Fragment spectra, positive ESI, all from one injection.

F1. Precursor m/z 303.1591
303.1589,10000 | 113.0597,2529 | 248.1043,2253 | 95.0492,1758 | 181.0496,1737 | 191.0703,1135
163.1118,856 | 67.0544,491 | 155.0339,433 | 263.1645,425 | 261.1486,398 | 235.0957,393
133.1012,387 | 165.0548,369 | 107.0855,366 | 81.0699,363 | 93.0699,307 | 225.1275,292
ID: Composition C18H23O4+; not identified further. Observed at 6.9 min.
Peak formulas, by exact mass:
- 303.1589: C18H23O4+ (precursor)
- 261.1486: C16H21O3+ loss of C2H2O
- 248.1043: C14H16O4+•
- 235.0957: C13H15O4+ loss of C5H8
- 225.1275: C16H17O+ loss of C2H6O3
- 191.0703: C11H11O3+ loss of C7H12O
- 181.0496: C9H9O4+ loss of C9H14
- 165.0548: C9H9O3+ loss of C9H14O
- 163.1118: C11H15O+ loss of C7H8O3
- 155.0339: C7H7O4+ loss of C11H16
- 133.1012: C10H13+ loss of C8H10O4
- 113.0597: C6H9O2+ loss of C12H14O2
- 107.0855: C8H11+ loss of C10H12O4
- 95.0492: C6H7O+
- 93.0699: C7H9+
- 81.0699: C6H9+
- 67.0544: C5H7+

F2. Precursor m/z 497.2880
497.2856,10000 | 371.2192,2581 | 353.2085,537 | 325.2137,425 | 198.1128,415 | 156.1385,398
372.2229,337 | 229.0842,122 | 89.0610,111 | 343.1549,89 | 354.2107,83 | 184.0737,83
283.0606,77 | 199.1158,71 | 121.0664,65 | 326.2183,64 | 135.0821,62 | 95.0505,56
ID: Composition C28H42NaO6+; not identified further. Another ion of the same compound would help confirm this. Observed at 6.9 min.
Peak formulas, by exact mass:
- 497.2856: C28H42NaO6+ (precursor)
- 371.2192: C21H32NaO4+ loss of C7H10O2
- 353.2085: C21H30NaO3+ loss of C7H12O3
- 325.2137: C20H30NaO2+ loss of C8H12O4
- 229.0842: C12H14NaO3+

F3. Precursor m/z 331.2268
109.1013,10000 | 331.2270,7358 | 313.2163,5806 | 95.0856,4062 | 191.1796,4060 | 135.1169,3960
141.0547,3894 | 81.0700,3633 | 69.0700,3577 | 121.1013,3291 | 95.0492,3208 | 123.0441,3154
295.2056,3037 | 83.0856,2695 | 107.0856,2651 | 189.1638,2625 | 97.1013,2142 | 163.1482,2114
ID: Composition C21H31O3+; not identified further. Likely class: Prenol lipids. Observed at 6.9 min.
Peak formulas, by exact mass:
- 331.2270: C21H31O3+ (precursor)
- 313.2163: C21H29O2+ loss of H2O
- 295.2056: C21H27O+ loss of 2 H2O
- 191.1796: C14H23+ loss of C7H8O3
- 189.1638: C14H21+ loss of C7H10O3
- 163.1482: C12H19+ loss of C9H12O3
- 141.0547: C7H9O3+ loss of C14H22
- 135.1169: C10H15+ loss of C11H16O3
- 123.0441: C7H7O2+
- 121.1013: C9H13+
- 109.1013: C8H13+
- 107.0856: C8H11+
- 97.1013: C7H13+
- 95.0856: C7H11+
- 95.0492: C6H7O+
- 83.0856: C6H11+
- 81.0700: C6H9+
- 69.0700: C5H9+

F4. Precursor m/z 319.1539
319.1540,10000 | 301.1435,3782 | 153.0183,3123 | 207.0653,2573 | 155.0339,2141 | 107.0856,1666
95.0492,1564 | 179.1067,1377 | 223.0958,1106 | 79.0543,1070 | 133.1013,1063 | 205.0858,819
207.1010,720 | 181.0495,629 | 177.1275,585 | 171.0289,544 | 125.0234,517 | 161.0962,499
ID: Likely formula C18H22O5 ([M+H]+, ion C18H23O5+). Observed at 6.9 min.
Peak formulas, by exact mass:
- 319.1540: C18H23O5+ (precursor)
- 301.1435: C18H21O4+ loss of H2O
- 223.0958: C12H15O4+ loss of C6H8O
- 207.1010: C12H15O3+ loss of C6H8O2
- 207.0653: C11H11O4+ loss of C7H12O
- 205.0858: C12H13O3+ loss of C6H10O2
- 181.0495: C9H9O4+ loss of C9H14O
- 179.1067: C11H15O2+ loss of C7H8O3
- 177.1275: C12H17O+ loss of C6H6O4
- 171.0289: C7H7O5+ loss of C11H16
- 161.0962: C11H13O+ loss of C7H10O4
- 155.0339: C7H7O4+ loss of C11H16O
- 153.0183: C7H5O4+ loss of C11H18O
- 133.1013: C10H13+ loss of C8H10O5
- 125.0234: C6H5O3+ loss of C12H18O2
- 107.0856: C8H11+
- 95.0492: C6H7O+
- 79.0543: C6H7+

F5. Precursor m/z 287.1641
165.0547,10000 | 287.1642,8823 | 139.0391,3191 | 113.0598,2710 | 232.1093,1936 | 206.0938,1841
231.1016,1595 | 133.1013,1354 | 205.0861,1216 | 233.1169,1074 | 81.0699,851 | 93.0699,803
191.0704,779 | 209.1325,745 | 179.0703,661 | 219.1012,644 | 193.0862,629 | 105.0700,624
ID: Composition C18H23O3+; not identified further. Observed at 6.9 min.
Peak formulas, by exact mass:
- 287.1642: C18H23O3+ (precursor)
- 233.1169: C14H17O3+ loss of C4H6
- 232.1093: C14H16O3+•
- 231.1016: C14H15O3+ loss of C4H8
- 219.1012: C13H15O3+ loss of C5H8
- 209.1325: C16H17+ loss of C2H6O3
- 206.0938: C12H14O3+•
- 205.0861: C12H13O3+ loss of C6H10
- 193.0862: C11H13O3+ loss of C7H10
- 191.0704: C11H11O3+ loss of C7H12
- 179.0703: C10H11O3+ loss of C8H12
- 165.0547: C9H9O3+ loss of C9H14
- 139.0391: C7H7O3+ loss of C11H16
- 133.1013: C10H13+ loss of C8H10O3
- 113.0598: C6H9O2+ loss of C12H14O
- 105.0700: C8H9+ loss of C10H14O3
- 93.0699: C7H9+ loss of C11H14O3
- 81.0699: C6H9+

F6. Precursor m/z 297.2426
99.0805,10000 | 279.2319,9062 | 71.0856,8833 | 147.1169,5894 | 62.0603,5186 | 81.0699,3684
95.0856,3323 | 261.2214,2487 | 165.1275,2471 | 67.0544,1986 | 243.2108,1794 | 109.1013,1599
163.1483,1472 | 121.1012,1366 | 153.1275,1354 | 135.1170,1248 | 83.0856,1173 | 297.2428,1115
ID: Composition C18H33O3+; not identified further. Observed at 6.9 min.
Peak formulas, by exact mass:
- 297.2428: C18H33O3+ (precursor)
- 279.2319: C18H31O2+ loss of H2O
- 261.2214: C18H29O+ loss of 2 H2O
- 243.2108: C18H27+ loss of 3 H2O
- 165.1275: C11H17O+ loss of C7H16O2
- 163.1483: C12H19+ loss of C6H14O3
- 153.1275: C10H17O+ loss of C8H16O2
- 147.1169: C11H15+ loss of C7H18O3
- 135.1170: C10H15+ loss of C8H18O3
- 121.1012: C9H13+ loss of C9H20O3
- 109.1013: C8H13+ loss of C10H20O3
- 99.0805: C6H11O+ loss of C12H22O2
- 95.0856: C7H11+
- 83.0856: C6H11+
- 81.0699: C6H9+
- 71.0856: C5H11+
- 67.0544: C5H7+

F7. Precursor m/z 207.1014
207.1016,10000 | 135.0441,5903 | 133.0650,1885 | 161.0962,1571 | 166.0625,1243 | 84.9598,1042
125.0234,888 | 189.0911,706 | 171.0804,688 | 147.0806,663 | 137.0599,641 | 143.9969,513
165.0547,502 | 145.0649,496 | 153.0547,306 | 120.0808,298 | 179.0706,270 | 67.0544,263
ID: Composition C12H15O3+; not identified further. Observed at 6.9 min.
Peak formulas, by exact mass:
- 207.1016: C12H15O3+ (precursor)
- 189.0911: C12H13O2+ loss of H2O
- 179.0706: C10H11O3+ loss of C2H4
- 171.0804: C12H11O+ loss of 2 H2O
- 166.0625: C9H10O3+•
- 165.0547: C9H9O3+ loss of C3H6
- 161.0962: C11H13O+ loss of CH2O2
- 153.0547: C8H9O3+ loss of C4H6
- 147.0806: C10H11O+ loss of C2H4O2
- 145.0649: C10H9O+ loss of C2H6O2
- 137.0599: C8H9O2+ loss of C4H6O
- 135.0441: C8H7O2+ loss of C4H8O
- 133.0650: C9H9O+ loss of C3H6O2
- 125.0234: C6H5O3+ loss of C6H10
- 67.0544: C5H7+ loss of C7H8O3

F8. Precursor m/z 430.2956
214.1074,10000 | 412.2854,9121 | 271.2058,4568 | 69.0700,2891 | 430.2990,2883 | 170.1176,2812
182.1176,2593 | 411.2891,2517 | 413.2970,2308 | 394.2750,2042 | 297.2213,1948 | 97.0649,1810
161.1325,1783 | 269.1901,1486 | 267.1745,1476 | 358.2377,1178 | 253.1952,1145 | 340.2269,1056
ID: Level 3: C26H39NO4 | [M+H]+ | CCC(C)c1c(O)c(C(=O)C2C3C(C)CC(C)CC3C=CC2C2(C)OC2C)c(O)n1C or isomer. Observed at 7.0 min.
Peak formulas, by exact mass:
- 430.2990: C26H40NO4+ (precursor)
- 412.2854: C26H38NO3+ loss of H2O
- 394.2750: C26H36NO2+ loss of 2 H2O
- 358.2377: C22H32NO3+ loss of C4H8O
- 340.2269: C22H30NO2+ loss of C4H10O2
- 214.1074: C10H16NO4+
- 182.1176: C10H16NO2+
- 170.1176: C9H16NO2+
- 161.1325: C12H17+
- 97.0649: C6H9O+
- 69.0700: C5H9+

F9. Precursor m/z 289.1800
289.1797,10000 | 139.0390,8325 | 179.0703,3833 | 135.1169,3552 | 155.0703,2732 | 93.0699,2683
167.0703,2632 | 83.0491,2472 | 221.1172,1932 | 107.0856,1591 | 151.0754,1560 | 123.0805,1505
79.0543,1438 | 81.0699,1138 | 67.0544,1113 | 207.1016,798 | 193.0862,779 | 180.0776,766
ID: Composition C18H25O3+; not identified further. Observed at 7.0 min.
Peak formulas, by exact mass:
- 289.1797: C18H25O3+ (precursor)
- 221.1172: C13H17O3+ loss of C5H8
- 207.1016: C12H15O3+ loss of C6H10
- 193.0862: C11H13O3+ loss of C7H12
- 179.0703: C10H11O3+ loss of C8H14
- 167.0703: C9H11O3+ loss of C9H14
- 155.0703: C8H11O3+ loss of C10H14
- 151.0754: C9H11O2+ loss of C9H14O
- 139.0390: C7H7O3+ loss of C11H18
- 135.1169: C10H15+ loss of C8H10O3
- 123.0805: C8H11O+ loss of C10H14O2
- 107.0856: C8H11+ loss of C10H14O3
- 93.0699: C7H9+ loss of C11H16O3
- 83.0491: C5H7O+
- 81.0699: C6H9+
- 79.0543: C6H7+
- 67.0544: C5H7+

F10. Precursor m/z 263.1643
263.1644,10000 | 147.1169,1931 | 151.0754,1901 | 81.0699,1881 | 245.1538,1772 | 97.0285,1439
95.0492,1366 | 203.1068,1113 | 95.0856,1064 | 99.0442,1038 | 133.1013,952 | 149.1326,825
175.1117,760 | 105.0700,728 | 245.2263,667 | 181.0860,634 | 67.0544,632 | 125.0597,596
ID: Composition C16H23O3+; not identified further. Observed at 7.0 min.
Peak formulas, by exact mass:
- 263.1644: C16H23O3+ (precursor)
- 245.1538: C16H21O2+ loss of H2O
- 203.1068: C13H15O2+ loss of C3H8O
- 181.0860: C10H13O3+ loss of C6H10
- 175.1117: C12H15O+ loss of C4H8O2
- 151.0754: C9H11O2+ loss of C7H12O
- 149.1326: C11H17+ loss of C5H6O3
- 147.1169: C11H15+ loss of C5H8O3
- 133.1013: C10H13+ loss of C6H10O3
- 125.0597: C7H9O2+ loss of C9H14O
- 105.0700: C8H9+ loss of C8H14O3
- 99.0442: C5H7O2+ loss of C11H16O
- 97.0285: C5H5O2+ loss of C11H18O
- 95.0856: C7H11+ loss of C9H12O3
- 95.0492: C6H7O+ loss of C10H16O2
- 81.0699: C6H9+ loss of C10H14O3
- 67.0544: C5H7+ loss of C11H16O3

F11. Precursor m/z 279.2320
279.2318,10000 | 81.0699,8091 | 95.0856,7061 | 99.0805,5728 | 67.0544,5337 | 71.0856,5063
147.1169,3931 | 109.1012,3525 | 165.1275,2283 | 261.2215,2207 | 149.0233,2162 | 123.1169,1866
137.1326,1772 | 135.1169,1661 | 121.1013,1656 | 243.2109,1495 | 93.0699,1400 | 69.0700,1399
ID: Composition C18H31O2+; not identified further. Likely class: Fatty Acyls. Observed at 7.0 min.
Peak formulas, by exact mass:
- 279.2318: C18H31O2+ (precursor)
- 261.2215: C18H29O+ loss of H2O
- 243.2109: C18H27+ loss of 2 H2O
- 165.1275: C11H17O+ loss of C7H14O
- 147.1169: C11H15+ loss of C7H16O2
- 137.1326: C10H17+ loss of C8H14O2
- 135.1169: C10H15+ loss of C8H16O2
- 123.1169: C9H15+ loss of C9H16O2
- 121.1013: C9H13+ loss of C9H18O2
- 109.1012: C8H13+ loss of C10H18O2
- 99.0805: C6H11O+ loss of C12H20O
- 95.0856: C7H11+ loss of C11H20O2
- 93.0699: C7H9+ loss of C11H22O2
- 81.0699: C6H9+ loss of C12H22O2
- 71.0856: C5H11+
- 69.0700: C5H9+
- 67.0544: C5H7+

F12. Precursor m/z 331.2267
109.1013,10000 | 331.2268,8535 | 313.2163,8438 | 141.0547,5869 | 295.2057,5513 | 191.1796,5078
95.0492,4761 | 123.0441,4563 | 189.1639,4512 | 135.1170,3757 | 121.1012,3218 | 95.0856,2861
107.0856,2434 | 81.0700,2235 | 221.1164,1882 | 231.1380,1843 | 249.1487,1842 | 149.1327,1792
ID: Composition C21H31O3+; not identified further. Likely class: Prenol lipids. Observed at 7.0 min.
Peak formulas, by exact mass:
- 331.2268: C21H31O3+ (precursor)
- 313.2163: C21H29O2+ loss of H2O
- 295.2057: C21H27O+ loss of 2 H2O
- 249.1487: C15H21O3+ loss of C6H10
- 231.1380: C15H19O2+ loss of C6H12O
- 221.1164: C13H17O3+ loss of C8H14
- 191.1796: C14H23+ loss of C7H8O3
- 189.1639: C14H21+ loss of C7H10O3
- 149.1327: C11H17+ loss of C10H14O3
- 141.0547: C7H9O3+ loss of C14H22
- 135.1170: C10H15+ loss of C11H16O3
- 123.0441: C7H7O2+
- 121.1012: C9H13+
- 109.1013: C8H13+
- 107.0856: C8H11+
- 95.0856: C7H11+
- 95.0492: C6H7O+
- 81.0700: C6H9+

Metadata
Source: Alternaria
Acquired on: Q Exactive
Study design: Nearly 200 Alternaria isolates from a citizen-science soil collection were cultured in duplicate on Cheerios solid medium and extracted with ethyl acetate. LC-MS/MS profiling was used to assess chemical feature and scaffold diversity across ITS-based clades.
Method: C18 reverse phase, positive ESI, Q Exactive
Extract: ethyl acetate
Material: fungal culture extract
Time: 3 weeks
Study: Chemical and Genetic Fungal Diversity
Repository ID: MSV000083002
